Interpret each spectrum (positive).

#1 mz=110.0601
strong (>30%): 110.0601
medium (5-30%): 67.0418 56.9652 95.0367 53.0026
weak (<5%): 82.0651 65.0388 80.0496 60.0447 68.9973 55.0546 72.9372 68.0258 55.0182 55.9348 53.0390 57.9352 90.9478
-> The ion is C6H8NO+. (p = 0.99). RT = 1.4 min.
Peak assignments: 110.0601 = C6H8NO+ (precursor) | 95.0367 = C5H5NO+• | 82.0651 = C5H8N+ (loss of CO) | 80.0496 = C5H6N+ (loss of CH2O) | 65.0388 = C5H5+ (loss of CH3NO) | 60.0447 = C2H6NO+ (loss of C4H2) | 55.0546 = C4H7+ (loss of C2HNO) | 55.0182 = C3H3O+ (loss of C3H5N) | 53.0390 = C4H5+ (loss of C2H3NO) | 53.0026 = C3HO+ (loss of C3H7N)

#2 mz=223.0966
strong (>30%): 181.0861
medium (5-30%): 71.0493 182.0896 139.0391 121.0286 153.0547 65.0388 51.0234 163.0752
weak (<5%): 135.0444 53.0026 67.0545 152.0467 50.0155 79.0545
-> The ion is C12H15O4+. (p = 1.00). RT = 9.0 min.
Peak assignments: 181.0861 = C10H13O3+ (loss of C2H2O) | 163.0752 = C10H11O2+ (loss of C2H4O2) | 153.0547 = C8H9O3+ (loss of C4H6O) | 139.0391 = C7H7O3+ (loss of C5H8O) | 135.0444 = C8H7O2+ (loss of C4H8O2) | 121.0286 = C7H5O2+ | 71.0493 = C4H7O+ | 65.0388 = C5H5+ | 51.0234 = C4H3+

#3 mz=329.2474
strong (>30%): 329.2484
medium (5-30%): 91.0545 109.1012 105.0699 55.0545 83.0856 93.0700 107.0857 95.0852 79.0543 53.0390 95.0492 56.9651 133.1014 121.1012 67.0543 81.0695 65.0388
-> The ion is C22H33O2+. (p = 0.99). RT = 9.3 min.
Peak assignments: 329.2484 = C22H33O2+ (precursor) | 133.1014 = C10H13+ | 121.1012 = C9H13+ | 109.1012 = C8H13+ | 107.0857 = C8H11+ | 105.0699 = C8H9+ | 95.0852 = C7H11+ | 95.0492 = C6H7O+ | 93.0700 = C7H9+ | 91.0545 = C7H7+ | 83.0856 = C6H11+ | 81.0695 = C6H9+ | 79.0543 = C6H7+ | 67.0543 = C5H7+ | 65.0388 = C5H5+ | 55.0545 = C4H7+ | 53.0390 = C4H5+

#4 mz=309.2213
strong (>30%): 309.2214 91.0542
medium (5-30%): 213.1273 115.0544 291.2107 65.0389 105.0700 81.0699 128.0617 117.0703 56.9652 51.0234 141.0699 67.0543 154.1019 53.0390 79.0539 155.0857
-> The ion is C22H29O+. (p = 0.98). RT = 9.1 min.
Peak assignments: 309.2214 = C22H29O+ (precursor) | 291.2107 = C22H27+ (loss of H2O) | 213.1273 = C15H17O+ (loss of C7H12) | 155.0857 = C12H11+ | 141.0699 = C11H9+ | 128.0617 = C10H8+• | 117.0703 = C9H9+ | 115.0544 = C9H7+ | 105.0700 = C8H9+ | 91.0542 = C7H7+ | 81.0699 = C6H9+ | 79.0539 = C6H7+ | 67.0543 = C5H7+ | 65.0389 = C5H5+ | 53.0390 = C4H5+ | 51.0234 = C4H3+

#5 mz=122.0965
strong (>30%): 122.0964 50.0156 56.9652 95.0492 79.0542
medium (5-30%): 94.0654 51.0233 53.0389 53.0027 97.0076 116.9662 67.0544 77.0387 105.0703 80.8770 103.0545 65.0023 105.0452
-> The ion is C8H12N+. (p = 0.94). RT = 2.3 min.
Peak assignments: 122.0964 = C8H12N+ (precursor) | 105.0703 = C8H9+ (loss of NH3) | 94.0654 = C6H8N+ (loss of C2H4) | 79.0542 = C6H7+ (loss of C2H5N) | 77.0387 = C6H5+ (loss of C2H7N) | 67.0544 = C5H7+ (loss of C3H5N) | 53.0389 = C4H5+ (loss of C4H7N) | 51.0233 = C4H3+ (loss of C4H9N) | 50.0156 = C4H2+•

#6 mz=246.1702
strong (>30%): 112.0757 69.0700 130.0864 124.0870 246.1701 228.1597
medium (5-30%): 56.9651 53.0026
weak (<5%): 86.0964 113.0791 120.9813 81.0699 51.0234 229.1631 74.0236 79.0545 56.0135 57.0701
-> The ion is C12H24NO4+. Class: Piperidines. (p = 1.00). RT = 7.6 min.
Peak assignments: 246.1701 = C12H24NO4+ (precursor) | 228.1597 = C12H22NO3+ (loss of H2O) | 130.0864 = C6H12NO2+ | 112.0757 = C6H10NO+ | 86.0964 = C5H12N+ | 69.0700 = C5H9+ | 53.0026 = C3HO+

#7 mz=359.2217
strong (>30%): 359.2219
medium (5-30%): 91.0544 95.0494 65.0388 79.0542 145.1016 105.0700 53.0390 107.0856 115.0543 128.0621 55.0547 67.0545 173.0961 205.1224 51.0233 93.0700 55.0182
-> [M+H]+ of C22H30O4. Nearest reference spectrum Canrenoic acid, CC12CCC(=O)C=C1C=CC1C2CCC2(C)C1CCC2(O)CCC(=O)O; the fit is partial, so an isomer is as likely. (Lipids and lipid-like molecules > Steroids and steroid derivatives). RT = 9.1 min.
Peak assignments: 359.2219 = C22H31O4+ (precursor) | 173.0961 = C12H13O+ | 145.1016 = C11H13+ | 128.0621 = C10H8+• | 107.0856 = C8H11+ | 105.0700 = C8H9+ | 95.0494 = C6H7O+ | 93.0700 = C7H9+ | 91.0544 = C7H7+ | 79.0542 = C6H7+ | 67.0545 = C5H7+ | 55.0547 = C4H7+ | 55.0182 = C3H3O+

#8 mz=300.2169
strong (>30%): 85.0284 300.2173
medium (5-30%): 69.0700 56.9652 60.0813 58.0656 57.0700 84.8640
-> The ion is C16H30NO4+. Class: Fatty Acyls. (p = 1.00). RT = 8.0 min.
Peak assignments: 300.2173 = C16H30NO4+ (precursor) | 85.0284 = C4H5O2+ | 69.0700 = C5H9+ | 60.0813 = C3H10N+ | 58.0656 = C3H8N+ | 57.0700 = C4H9+

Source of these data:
Organism or sample type: Homo sapiens
Instrument: Q Exactive
Material: plasma
Clinical group: first episode psychosis
Study: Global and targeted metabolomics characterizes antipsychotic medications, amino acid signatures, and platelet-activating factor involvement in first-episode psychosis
